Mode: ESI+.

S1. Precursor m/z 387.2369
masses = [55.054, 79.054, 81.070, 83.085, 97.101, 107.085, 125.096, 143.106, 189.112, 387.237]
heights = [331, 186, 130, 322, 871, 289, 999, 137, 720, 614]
ion = ["C4H7+", "C6H7+", "C6H9+", "C6H11+", "C7H13+", "C8H11+", "C8H13O+", "C8H15O2+", "C9H17O4+", "C20H35O7+ (precursor)"]
Result: Ion formula C20H35O7+; adduct and structure open. Confidence 1.00. Observed at 275 s.

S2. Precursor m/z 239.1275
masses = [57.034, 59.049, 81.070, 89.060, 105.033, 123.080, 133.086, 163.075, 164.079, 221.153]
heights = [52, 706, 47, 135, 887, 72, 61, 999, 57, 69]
ion = ["C3H5O+", "C3H7O+", "C6H9+", "C4H9O2+", "C7H5O+", "C8H11O+", "C6H13O3+", "C10H11O2+ (C3H8O2 lost)", "", ""]
Result: Ion formula C13H19O4+; adduct and structure open. Likely class: Benzene and substituted derivatives. Confidence 1.00. Observed at 278 s.

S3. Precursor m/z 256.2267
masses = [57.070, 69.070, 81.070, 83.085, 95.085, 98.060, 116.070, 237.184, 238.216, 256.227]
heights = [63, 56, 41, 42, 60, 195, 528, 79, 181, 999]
ion = ["C4H9+", "C5H9+", "C6H9+", "C6H11+", "C7H11+", "C5H8NO+", "C5H10NO2+", "", "C15H28NO+ (H2O lost)", "C15H30NO2+ (precursor)"]
Result: Ion formula C15H30NO2+; adduct and structure open. Confidence 0.92. Observed at 276 s.

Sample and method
Source given for the study: built environment
Instrument: Q Exactive
Sample: setting: teaching building; material: metal surface swab; method: C18 positive ESI Q Exactive Plus; extract: 50% ethanol; surface location: building_door_handle
Data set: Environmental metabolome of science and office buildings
Keywords: built environment
